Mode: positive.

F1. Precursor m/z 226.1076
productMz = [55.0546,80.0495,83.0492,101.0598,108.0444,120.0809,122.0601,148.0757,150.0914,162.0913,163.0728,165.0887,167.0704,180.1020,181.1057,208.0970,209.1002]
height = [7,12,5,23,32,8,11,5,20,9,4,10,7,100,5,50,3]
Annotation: Ion C11H16NO4+, likely [M+H]+ of C11H15NO4; structure open. Elutes at 160 s.
Ranked candidates for C11H15NO4 [M+H]+: 11% 5-[2-formyl-5-(hydroxymethyl)pyrrol-1-yl]pentanoic acid, O=Cc1ccc(CO)n1CCCCC(=O)O (in silico) | 89% something else
Peak assignments: 208.0970: C11H14NO3+ (H2O lost) | 180.1020: C10H14NO2+ (CH2O2 lost) | 167.0704: C9H11O3+ (C2H5NO lost) | 162.0913: C10H12NO+ (CH2O2 + H2O lost) | 150.0914: C9H12NO+ (C2H4O3 lost) | 148.0757: C9H10NO+ (C2H6O3 lost) | 122.0601: C7H8NO+ (C4H8O3 lost) | 120.0809: C8H10N+ (C3H6O4 lost) | 108.0444: C6H6NO+ (C5H10O3 lost) | 101.0598: C5H9O2+ (C6H7NO2 lost) | 83.0492: C5H7O+ (C6H9NO3 lost) | 80.0495: C5H6N+ (C6H10O4 lost) | 55.0546: C4H7+ (C7H9NO4 lost)

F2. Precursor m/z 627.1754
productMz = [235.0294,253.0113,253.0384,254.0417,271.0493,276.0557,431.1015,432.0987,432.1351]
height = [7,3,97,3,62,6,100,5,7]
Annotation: Unknown. Elutes at 161 s.

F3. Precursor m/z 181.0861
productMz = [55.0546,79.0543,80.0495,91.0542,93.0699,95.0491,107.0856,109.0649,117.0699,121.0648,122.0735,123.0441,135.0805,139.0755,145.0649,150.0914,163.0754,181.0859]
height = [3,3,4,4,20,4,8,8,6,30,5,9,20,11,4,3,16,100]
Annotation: Composition C10H13O3+; not identified further. Elutes at 162 s.
Peak assignments: 181.0859: C10H13O3+ precursor | 163.0754: C10H11O2+ (H2O lost) | 145.0649: C10H9O+ (2 H2O lost) | 139.0755: C8H11O2+ (C2H2O lost) | 135.0805: C9H11O+ (CH2O2 lost) | 123.0441: C7H7O2+ (C3H6O lost) | 122.0735: C8H10O+• | 121.0648: C8H9O+ (C2H4O2 lost) | 117.0699: C9H9+ (CH2O2 + H2O lost) | 109.0649: C7H9O+ (C3H4O2 lost) | 107.0856: C8H11+ (C2H2O3 lost) | 95.0491: C6H7O+ (C4H6O2 lost) | 93.0699: C7H9+ (C3H4O3 lost) | 91.0542: C7H7+ (C3H6O3 lost) | 79.0543: C6H7+ (C4H6O3 lost) | 55.0546: C4H7+ (C6H6O3 lost)

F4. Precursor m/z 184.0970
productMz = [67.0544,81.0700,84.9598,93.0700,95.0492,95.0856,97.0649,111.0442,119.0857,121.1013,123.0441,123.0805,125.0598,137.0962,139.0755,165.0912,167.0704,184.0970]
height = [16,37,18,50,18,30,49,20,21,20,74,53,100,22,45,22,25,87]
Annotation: Composition C9H14NO3+; not identified further. Elutes at 162 s.
Peak assignments: 184.0970: C9H14NO3+ precursor | 167.0704: C9H11O3+ (NH3 lost) | 139.0755: C8H11O2+ (CH3NO lost) | 125.0598: C7H9O2+ (C2H5NO lost) | 123.0805: C8H11O+ (CH3NO2 lost) | 123.0441: C7H7O2+ (C2H7NO lost) | 111.0442: C6H7O2+ (C3H7NO lost) | 97.0649: C6H9O+ (C3H5NO2 lost) | 95.0856: C7H11+ (C2H3NO3 lost) | 95.0492: C6H7O+ (C3H7NO2 lost) | 93.0700: C7H9+ (C2H5NO3 lost) | 81.0700: C6H9+ (C3H5NO3 lost) | 67.0544: C5H7+ (C4H7NO3 lost)

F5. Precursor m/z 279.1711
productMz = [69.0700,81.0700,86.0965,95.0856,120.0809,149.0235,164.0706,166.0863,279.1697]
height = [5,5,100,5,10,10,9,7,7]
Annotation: Ion C15H23N2O3+, likely [M+H]+ of C15H22N2O3; structure open. Class: Carboxylic acids and derivatives. Elutes at 165 s.
Ranked candidates for C15H22N2O3 [M+H]+: 17% H-Ile-Phe, CCC(C)C(N)C(=O)NC(Cc1ccccc1)C(=O)O | 6% H-Leu-Phe-OH, CC(C)CC(N)C(=O)NC(Cc1ccccc1)C(=O)O | 77% something else
Peak assignments: 279.1697: C15H23N2O3+ precursor | 166.0863: C9H12NO2+ (C6H11NO lost) | 164.0706: C9H10NO2+ (C6H13NO lost) | 149.0235: C8H5O3+ (C7H18N2 lost) | 120.0809: C8H10N+ (C7H13NO3 lost) | 95.0856: C7H11+ (C8H12N2O3 lost) | 86.0965: C5H12N+ (C10H11NO3 lost) | 81.0700: C6H9+ (C9H14N2O3 lost) | 69.0700: C5H9+

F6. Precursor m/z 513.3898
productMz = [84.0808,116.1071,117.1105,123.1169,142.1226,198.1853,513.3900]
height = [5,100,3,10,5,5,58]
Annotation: Composition C28H53N2O6+; not identified further. Elutes at 166 s.
Peak assignments: 513.3900: C28H53N2O6+ precursor | 198.1853: C12H24NO+ | 142.1226: C8H16NO+ | 123.1169: C9H15+ | 116.1071: C6H14NO+ | 84.0808: C5H10N+

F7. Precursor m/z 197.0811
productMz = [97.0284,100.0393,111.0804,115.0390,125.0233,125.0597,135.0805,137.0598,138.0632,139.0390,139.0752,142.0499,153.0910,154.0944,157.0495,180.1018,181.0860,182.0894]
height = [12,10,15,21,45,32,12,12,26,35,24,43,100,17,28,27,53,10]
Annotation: Composition C10H13O4+; not identified further. Elutes at 166 s.
Peak assignments: 157.0495: C7H9O4+ (C3H4 lost) | 153.0910: C9H13O2+ (CO2 lost) | 139.0752: C8H11O2+ (C2H2O2 lost) | 139.0390: C7H7O3+ (C3H6O lost) | 137.0598: C8H9O2+ (C2H4O2 lost) | 135.0805: C9H11O+ (CH2O3 lost) | 125.0597: C7H9O2+ (C3H4O2 lost) | 125.0233: C6H5O3+ (C4H8O lost) | 115.0390: C5H7O3+ (C5H6O lost) | 111.0804: C7H11O+ (C3H2O3 lost) | 97.0284: C5H5O2+ (C5H8O2 lost)

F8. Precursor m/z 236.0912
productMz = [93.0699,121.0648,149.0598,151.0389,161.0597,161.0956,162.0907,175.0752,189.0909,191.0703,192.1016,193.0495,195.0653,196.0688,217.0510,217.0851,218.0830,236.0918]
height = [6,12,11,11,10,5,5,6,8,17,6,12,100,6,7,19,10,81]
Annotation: Ion formula probably C12H14NO4+. Elutes at 168 s.
Peak assignments: 236.0918: C12H14NO4+ precursor | 195.0653: C10H11O4+ (C2H3N lost) | 193.0495: C10H9O4+ (C2H5N lost) | 192.1016: C11H14NO2+ (CO2 lost) | 191.0703: C11H11O3+ (CH3NO lost) | 175.0752: C11H11O2+ (CH3NO2 lost) | 162.0907: C10H12NO+ (C2H2O3 lost) | 161.0956: C11H13O+ (CHNO3 lost) | 161.0597: C10H9O2+ (C2H5NO2 lost) | 151.0389: C8H7O3+ (C4H7NO lost) | 149.0598: C9H9O2+ (C3H5NO2 lost) | 121.0648: C8H9O+ (C4H5NO3 lost) | 93.0699: C7H9+ (C5H5NO4 lost)

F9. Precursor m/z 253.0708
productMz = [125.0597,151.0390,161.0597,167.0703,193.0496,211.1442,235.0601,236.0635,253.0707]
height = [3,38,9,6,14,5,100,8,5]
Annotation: Ion C12H13O6+, likely [M+H]+ of C12H12O6; structure open. Elutes at 169 s.
Ranked candidates for C12H12O6 [M+H]+: 10% Cc1cc(O)cc2c1C(=O)CC(O)(CC(=O)O)O2 (in silico) | 6% 5-(2,4-dihydroxy-6-methylphenyl)-3,5-dioxopentanoic acid, Cc1cc(O)cc(O)c1C(=O)CC(=O)CC(=O)O | 6% CC1(O)CC(=O)c2c(CC(=O)O)cc(O)cc2O1 (in silico) | 78% something else
Peak assignments: 253.0707: C12H13O6+ precursor | 235.0601: C12H11O5+ (H2O lost) | 193.0496: C10H9O4+ (C2H4O2 lost) | 167.0703: C9H11O3+ (C3H2O3 lost) | 161.0597: C10H9O2+ (C2H4O4 lost) | 151.0390: C8H7O3+ (C4H6O3 lost)

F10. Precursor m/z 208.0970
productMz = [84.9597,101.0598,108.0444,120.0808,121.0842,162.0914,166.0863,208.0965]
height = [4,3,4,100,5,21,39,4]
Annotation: N-acetylphenylalanine, C11H13NO3, [M+H]+, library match (level 2). SMILES c1ccccc1CC(NC(C)=O)C(=O)O. Elutes at 170 s.
Peak assignments: 208.0965: C11H14NO3+ precursor | 166.0863: C9H12NO2+ (C2H2O lost) | 162.0914: C10H12NO+ (CH2O2 lost) | 120.0808: C8H10N+ phenylalanine immonium

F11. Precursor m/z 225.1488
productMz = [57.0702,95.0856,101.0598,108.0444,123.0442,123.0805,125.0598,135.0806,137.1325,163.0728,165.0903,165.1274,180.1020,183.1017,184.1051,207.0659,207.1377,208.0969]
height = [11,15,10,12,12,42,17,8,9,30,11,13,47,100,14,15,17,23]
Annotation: Ion C13H21O3+, likely [M+H]+ of C13H20O3; structure open. Elutes at 170 s.
Peak assignments: 207.1377: C13H19O2+ (H2O lost) | 183.1017: C10H15O3+ (C3H6 lost) | 165.1274: C11H17O+ (C2H4O2 lost) | 165.0903: C10H13O2+ (C3H8O lost) | 137.1325: C10H17+ (C3H4O3 lost) | 135.0806: C9H11O+ (C4H10O2 lost) | 125.0598: C7H9O2+ (C6H12O lost) | 123.0805: C8H11O+ (C5H10O2 lost) | 123.0442: C7H7O2+ (C6H14O lost) | 101.0598: C5H9O2+ (C8H12O lost) | 95.0856: C7H11+ (C6H10O3 lost) | 57.0702: C4H9+ (C9H12O3 lost)

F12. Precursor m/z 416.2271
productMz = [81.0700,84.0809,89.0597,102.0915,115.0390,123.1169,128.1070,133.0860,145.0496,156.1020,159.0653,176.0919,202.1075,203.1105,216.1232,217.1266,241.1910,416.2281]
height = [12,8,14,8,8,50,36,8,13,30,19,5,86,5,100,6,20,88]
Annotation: Ion C20H34NO8+, likely [M+H]+ of C20H33NO8; structure open. Elutes at 170 s.
Peak assignments: 416.2281: C20H34NO8+ precursor | 216.1232: C10H18NO4+ | 202.1075: C9H16NO4+ | 176.0919: C7H14NO4+ | 159.0653: C7H11O4+ | 156.1020: C8H14NO2+ | 145.0496: C6H9O4+ | 133.0860: C6H13O3+ | 128.1070: C7H14NO+ | 123.1169: C9H15+ | 115.0390: C5H7O3+ | 102.0915: C5H12NO+ | 89.0597: C4H9O2+ | 84.0809: C5H10N+ | 81.0700: C6H9+

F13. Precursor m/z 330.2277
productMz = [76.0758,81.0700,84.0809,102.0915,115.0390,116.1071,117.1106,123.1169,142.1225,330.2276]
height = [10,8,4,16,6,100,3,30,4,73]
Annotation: Ion C17H32NO5+, likely [M+H]+ of C17H31NO5; structure open. Class: Fatty Acyls. Elutes at 175 s.
Ranked candidates for C17H31NO5 [M+H]+: 9% COCCN1C(C)(C)CC(OC(=O)CCCC(=O)O)CC1(C)C (in silico) | 6% COCCN1C(C)(C)CC(OC(=O)CCC(=O)OC)CC1(C)C (in silico) | 85% something else
Peak assignments: 330.2276: C17H32NO5+ precursor | 142.1225: C8H16NO+ (C9H16O4 lost) | 123.1169: C9H15+ | 116.1071: C6H14NO+ | 115.0390: C5H7O3+ | 102.0915: C5H12NO+ | 84.0809: C5H10N+ | 81.0700: C6H9+ | 76.0758: C3H10NO+

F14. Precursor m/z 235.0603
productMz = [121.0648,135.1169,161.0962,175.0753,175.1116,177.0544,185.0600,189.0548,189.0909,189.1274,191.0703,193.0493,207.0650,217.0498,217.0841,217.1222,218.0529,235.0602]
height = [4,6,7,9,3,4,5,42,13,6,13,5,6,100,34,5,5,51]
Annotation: Ion C12H11O5+, likely [M+H]+ of C12H10O5; structure open. Elutes at 181 s.
Ranked candidates for C12H10O5 [M+H]+: 12% Cc1cc(=O)c2c(CC(=O)O)cc(O)cc2o1 | 8% Anhydrobrazilic Acid, COc1ccc2c(=O)c(CC(=O)O)coc2c1 | 4% 6-acetyl-5,7-dihydroxy-2-methylchromen-4-one, CC(=O)c1c(O)cc2oc(C)cc(=O)c2c1O | 76% something else
Peak assignments: 235.0602: C12H11O5+ precursor | 217.0498: C12H9O4+ (H2O lost) | 207.0650: C11H11O4+ (CO lost) | 193.0493: C10H9O4+ (C2H2O lost) | 191.0703: C11H11O3+ (CO2 lost) | 189.0548: C11H9O3+ (CH2O2 lost) | 121.0648: C8H9O+ (C4H2O4 lost)

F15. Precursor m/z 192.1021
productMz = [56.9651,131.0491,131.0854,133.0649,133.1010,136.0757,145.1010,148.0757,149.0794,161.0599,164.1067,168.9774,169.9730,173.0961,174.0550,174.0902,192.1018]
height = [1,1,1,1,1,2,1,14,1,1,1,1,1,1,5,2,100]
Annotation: Composition C11H14NO2+; not identified further. Elutes at 181 s.
Peak assignments: 192.1018: C11H14NO2+ precursor | 164.1067: C10H14NO+ (CO lost) | 148.0757: C9H10NO+ (C2H4O lost) | 136.0757: C8H10NO+ (C3H4O lost) | 133.1010: C10H13+ (CHNO2 lost) | 133.0649: C9H9O+ (C2H5NO lost) | 131.0854: C10H11+ (CH3NO2 lost) | 131.0491: C9H7O+ (C2H7NO lost)

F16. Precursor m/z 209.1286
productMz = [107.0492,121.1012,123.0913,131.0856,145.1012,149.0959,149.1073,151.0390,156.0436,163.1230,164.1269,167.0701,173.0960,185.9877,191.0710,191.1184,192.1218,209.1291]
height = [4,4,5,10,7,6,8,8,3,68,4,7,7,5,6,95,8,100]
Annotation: Composition C11H17N2O2+; not identified further. Elutes at 181 s.
Peak assignments: 209.1291: C11H17N2O2+ precursor | 191.1184: C11H15N2O+ (H2O lost) | 163.1230: C10H15N2+ (CH2O2 lost) | 149.1073: C9H13N2+ (C2H4O2 lost) | 149.0959: C10H13O+ (CH4N2O lost) | 131.0856: C10H11+ (CH6N2O2 lost) | 123.0913: C7H11N2+ (C4H6O2 lost)

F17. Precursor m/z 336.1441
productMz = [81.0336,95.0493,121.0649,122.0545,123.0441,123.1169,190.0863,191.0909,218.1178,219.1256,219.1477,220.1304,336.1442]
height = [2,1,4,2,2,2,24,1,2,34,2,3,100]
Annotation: Ion C17H22NO6+, likely [M+H]+ of C17H21NO6; structure open. Elutes at 183 s.
Peak assignments: 336.1442: C17H22NO6+ precursor | 219.1256: C13H17NO2+• | 218.1178: C13H16NO2+ (C4H6O4 lost) | 190.0863: C11H12NO2+ (C6H10O4 lost) | 123.1169: C9H15+ | 123.0441: C7H7O2+ | 121.0649: C8H9O+ | 81.0336: C5H5O+

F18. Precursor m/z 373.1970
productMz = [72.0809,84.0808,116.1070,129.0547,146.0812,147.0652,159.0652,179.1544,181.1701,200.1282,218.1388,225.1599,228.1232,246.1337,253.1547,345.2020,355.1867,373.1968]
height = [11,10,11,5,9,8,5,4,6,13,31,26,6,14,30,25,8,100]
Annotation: Ion C17H29N2O7+, likely [M+H]+ of C17H28N2O7; structure open. Elutes at 185 s.
Peak assignments: 373.1968: C17H29N2O7+ precursor | 355.1867: C17H27N2O6+ (H2O lost) | 345.2020: C16H29N2O6+ (CO lost) | 253.1547: C13H21N2O3+ (C4H8O4 lost) | 246.1337: C11H20NO5+ (C6H9NO2 lost) | 228.1232: C11H18NO4+ (C6H11NO3 lost) | 225.1599: C12H21N2O2+ (C5H8O5 lost) | 218.1388: C10H20NO4+ (C7H9NO3 lost) | 200.1282: C10H18NO3+ (C7H11NO4 lost) | 181.1701: C11H21N2+ (C6H8O7 lost) | 179.1544: C11H19N2+ (C6H10O7 lost) | 159.0652: C7H11O4+ | 147.0652: C6H11O4+ | 146.0812: C6H12NO3+ | 129.0547: C6H9O3+ | 116.1070: C6H14NO+ | 84.0808: C5H10N+ | 72.0809: C4H10N+

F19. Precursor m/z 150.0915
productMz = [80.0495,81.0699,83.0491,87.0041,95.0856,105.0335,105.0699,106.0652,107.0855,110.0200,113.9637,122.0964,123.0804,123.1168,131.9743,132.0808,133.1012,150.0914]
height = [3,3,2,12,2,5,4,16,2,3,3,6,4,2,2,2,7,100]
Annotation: Composition C9H12NO+; not identified further. Elutes at 186 s.
Peak assignments: 150.0914: C9H12NO+ precursor | 132.0808: C9H10N+ (H2O lost) | 123.0804: C8H11O+ (HCN lost) | 122.0964: C8H12N+ (CO lost) | 107.0855: C8H11+ (HNCO lost) | 106.0652: C7H8N+ (C2H4O lost) | 105.0699: C8H9+ (CH3NO lost) | 105.0335: C7H5O+ (C2H7N lost) | 95.0856: C7H11+ (C2HNO lost) | 83.0491: C5H7O+ (C4H5N lost) | 81.0699: C6H9+ (C3H3NO lost) | 80.0495: C5H6N+ (C4H6O lost)

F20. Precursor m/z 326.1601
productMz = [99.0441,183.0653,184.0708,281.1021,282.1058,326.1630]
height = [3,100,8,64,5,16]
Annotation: Composition C16H24NO6+; not identified further. Elutes at 193 s.
Peak assignments: 326.1630: C16H24NO6+ precursor | 281.1021: C14H17O6+ (C2H7N lost) | 183.0653: C9H11O4+ (C7H13NO2 lost)

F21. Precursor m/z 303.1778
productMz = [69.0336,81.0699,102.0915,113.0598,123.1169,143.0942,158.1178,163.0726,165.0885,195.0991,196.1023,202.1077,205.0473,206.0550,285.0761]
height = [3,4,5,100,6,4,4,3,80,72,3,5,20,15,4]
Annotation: Composition C11H23N6O4+; not identified further. Elutes at 194 s.
Peak assignments: 165.0885: C6H9N6+ (C5H14O4 lost) | 158.1178: C8H16NO2+ (C3H7N5O2 lost) | 113.0598: C6H9O2+ (C5H14N6O2 lost) | 102.0915: C5H12NO+

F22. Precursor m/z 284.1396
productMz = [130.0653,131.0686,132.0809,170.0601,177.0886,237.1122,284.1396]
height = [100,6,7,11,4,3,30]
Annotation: Putatively cyclo(L-Trp-L-Pro) (C16H17N3O2, [M+H]+): O=C1NC(Cc2c[nH]c3ccccc23)C(=O)N2CCCC12. Elutes at 195 s.
Peak assignments: 284.1396: C16H18N3O2+ precursor | 170.0601: C11H8NO+ (C5H10N2O lost) | 132.0809: C9H10N+ from *Cc1c[nH]c2ccccc12 | 130.0653: C9H8N+ indolylmethyl (quinolinium)

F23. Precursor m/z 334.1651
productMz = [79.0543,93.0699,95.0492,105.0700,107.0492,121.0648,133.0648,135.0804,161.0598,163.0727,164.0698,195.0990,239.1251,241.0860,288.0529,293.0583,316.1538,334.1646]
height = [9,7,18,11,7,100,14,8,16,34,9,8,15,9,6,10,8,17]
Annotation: Composition C18H24NO5+; not identified further. Elutes at 196 s.
Peak assignments: 334.1646: C18H24NO5+ precursor | 316.1538: C18H22NO4+ (H2O lost) | 241.0860: C15H13O3+ (C3H11NO2 lost) | 164.0698: C9H10NO2+ (C9H14O3 lost) | 161.0598: C10H9O2+ (C8H15NO3 lost) | 135.0804: C9H11O+ (C9H13NO4 lost) | 133.0648: C9H9O+ | 121.0648: C8H9O+ | 107.0492: C7H7O+ | 105.0700: C8H9+ | 95.0492: C6H7O+ | 93.0699: C7H9+ | 79.0543: C6H7+

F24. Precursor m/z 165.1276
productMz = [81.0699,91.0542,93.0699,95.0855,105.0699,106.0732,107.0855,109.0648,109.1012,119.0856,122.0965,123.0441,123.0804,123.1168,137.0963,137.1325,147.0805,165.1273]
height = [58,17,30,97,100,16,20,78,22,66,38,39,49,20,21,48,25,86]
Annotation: Composition C11H17O+; not identified further. Elutes at 200 s.
Peak assignments: 165.1273: C11H17O+ precursor | 137.1325: C10H17+ (CO lost) | 137.0963: C9H13O+ (C2H4 lost) | 123.1168: C9H15+ (C2H2O lost) | 123.0804: C8H11O+ (C3H6 lost) | 119.0856: C9H11+ (C2H6O lost) | 109.1012: C8H13+ (C3H4O lost) | 109.0648: C7H9O+ (C4H8 lost) | 107.0855: C8H11+ (C3H6O lost) | 105.0699: C8H9+ (C3H8O lost) | 95.0855: C7H11+ (C4H6O lost) | 93.0699: C7H9+ (C4H8O lost) | 91.0542: C7H7+ (C4H10O lost) | 81.0699: C6H9+ (C5H8O lost)

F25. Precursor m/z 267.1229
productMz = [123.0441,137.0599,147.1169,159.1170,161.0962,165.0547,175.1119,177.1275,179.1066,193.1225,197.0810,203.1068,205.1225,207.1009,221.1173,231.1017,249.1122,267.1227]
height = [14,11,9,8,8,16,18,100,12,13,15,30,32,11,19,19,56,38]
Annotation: Composition C14H19O5+; not identified further. Elutes at 200 s.
Peak assignments: 267.1227: C14H19O5+ precursor | 249.1122: C14H17O4+ (H2O lost) | 231.1017: C14H15O3+ (2 H2O lost) | 221.1173: C13H17O3+ (CH2O2 lost) | 207.1009: C12H15O3+ (C2H4O2 lost) | 205.1225: C13H17O2+ (CH2O3 lost) | 203.1068: C13H15O2+ (CH2O2 + H2O lost) | 197.0810: C10H13O4+ (C4H6O lost) | 193.1225: C12H17O2+ (C2H2O3 lost) | 179.1066: C11H15O2+ (C3H4O3 lost) | 177.1275: C12H17O+ (C2H2O4 lost) | 175.1119: C12H15O+ (C2H4O4 lost) | 165.0547: C9H9O3+ (C5H10O2 lost) | 161.0962: C11H13O+ (C3H6O4 lost) | 159.1170: C12H15+ (C2H4O5 lost) | 147.1169: C11H15+ (C3H4O5 lost) | 137.0599: C8H9O2+ (C6H10O3 lost) | 123.0441: C7H7O2+ (C7H12O3 lost)

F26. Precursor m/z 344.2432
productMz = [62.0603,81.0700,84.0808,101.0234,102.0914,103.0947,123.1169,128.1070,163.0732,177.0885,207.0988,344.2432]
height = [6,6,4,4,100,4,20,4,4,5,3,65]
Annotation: Ion C18H34NO5+, likely [M+H]+ of C18H33NO5; structure open. Elutes at 202 s.
Ranked candidates for C18H33NO5 [M+H]+: 7% CCCOC(=O)CCC(=O)OC1CC(C)(C)N(CCO)C(C)(C)C1 (in silico) | 4% CC(C)OC(=O)CCC(=O)OC1CC(C)(C)N(CCO)C(C)(C)C1 (in silico) | 89% something else
Peak assignments: 344.2432: C18H34NO5+ precursor | 128.1070: C7H14NO+ | 123.1169: C9H15+ | 102.0914: C5H12NO+ | 101.0234: C4H5O3+ | 84.0808: C5H10N+ | 81.0700: C6H9+ | 62.0603: C2H8NO+

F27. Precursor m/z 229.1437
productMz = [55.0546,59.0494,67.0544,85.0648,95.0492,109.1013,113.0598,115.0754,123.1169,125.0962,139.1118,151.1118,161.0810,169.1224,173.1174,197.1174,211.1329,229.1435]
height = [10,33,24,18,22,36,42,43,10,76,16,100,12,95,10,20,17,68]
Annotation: Ion C12H21O4+, likely [M+H]+ of C12H20O4; structure open. Elutes at 203 s.
Peak assignments: 229.1435: C12H21O4+ precursor | 211.1329: C12H19O3+ (H2O lost) | 197.1174: C11H17O3+ (CH4O lost) | 173.1174: C9H17O3+ (C3H4O lost) | 169.1224: C10H17O2+ (C2H4O2 lost) | 161.0810: C7H13O4+ (C5H8 lost) | 151.1118: C10H15O+ (C2H6O3 lost) | 139.1118: C9H15O+ (C3H6O3 lost) | 125.0962: C8H13O+ (C4H8O3 lost) | 123.1169: C9H15+ (C3H6O4 lost) | 115.0754: C6H11O2+ (C6H10O2 lost) | 113.0598: C6H9O2+ (C6H12O2 lost) | 109.1013: C8H13+ (C4H8O4 lost) | 95.0492: C6H7O+ (C6H14O3 lost) | 85.0648: C5H9O+ (C7H12O3 lost) | 67.0544: C5H7+ (C7H14O4 lost) | 59.0494: C3H7O+ (C9H14O3 lost) | 55.0546: C4H7+ (C8H14O4 lost)

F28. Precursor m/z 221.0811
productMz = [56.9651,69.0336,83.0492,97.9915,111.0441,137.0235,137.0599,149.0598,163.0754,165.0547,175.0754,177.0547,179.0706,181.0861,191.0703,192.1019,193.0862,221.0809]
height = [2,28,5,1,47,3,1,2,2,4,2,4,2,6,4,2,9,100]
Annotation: Composition C12H13O4+; not identified further. Elutes at 203 s.
Peak assignments: 221.0809: C12H13O4+ precursor | 193.0862: C11H13O3+ (CO lost) | 191.0703: C11H11O3+ (CH2O lost) | 179.0706: C10H11O3+ (C2H2O lost) | 177.0547: C10H9O3+ (C2H4O lost) | 175.0754: C11H11O2+ (CH2O2 lost) | 165.0547: C9H9O3+ (C3H4O lost) | 137.0235: C7H5O3+ (C5H8O lost) | 111.0441: C6H7O2+ (C6H6O2 lost) | 83.0492: C5H7O+ (C7H6O3 lost) | 69.0336: C4H5O+ (C8H8O3 lost)

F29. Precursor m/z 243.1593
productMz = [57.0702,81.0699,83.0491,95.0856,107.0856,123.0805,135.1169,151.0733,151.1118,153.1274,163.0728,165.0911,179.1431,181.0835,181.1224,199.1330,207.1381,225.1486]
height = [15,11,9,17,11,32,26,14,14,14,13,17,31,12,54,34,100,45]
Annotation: Ion C13H23O4+, likely [M+H]+ of C13H22O4; structure open. Elutes at 204 s.
Peak assignments: 225.1486: C13H21O3+ (H2O lost) | 207.1381: C13H19O2+ (2 H2O lost) | 199.1330: C11H19O3+ (C2H4O lost) | 181.1224: C11H17O2+ (C2H6O2 lost) | 179.1431: C12H19O+ (CH2O2 + H2O lost) | 165.0911: C10H13O2+ (C3H10O2 lost) | 153.1274: C10H17O+ (C3H6O3 lost) | 151.1118: C10H15O+ (C3H8O3 lost) | 135.1169: C10H15+ (C3H8O4 lost) | 123.0805: C8H11O+ (C5H12O3 lost) | 107.0856: C8H11+ (C5H12O4 lost) | 95.0856: C7H11+ (C6H12O4 lost) | 83.0491: C5H7O+ (C8H16O3 lost) | 81.0699: C6H9+ (C7H14O4 lost) | 57.0702: C4H9+ (C9H14O4 lost)

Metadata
Organism or sample type: Alternaria
Acquired on: Q Exactive
Extract: ethyl acetate
Time: 3 weeks
Material: fungal culture extract
Method: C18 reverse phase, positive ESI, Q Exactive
Project: Chemical and Genetic Fungal Diversity
Keywords: LCMS, ALTERNARIA
MassIVE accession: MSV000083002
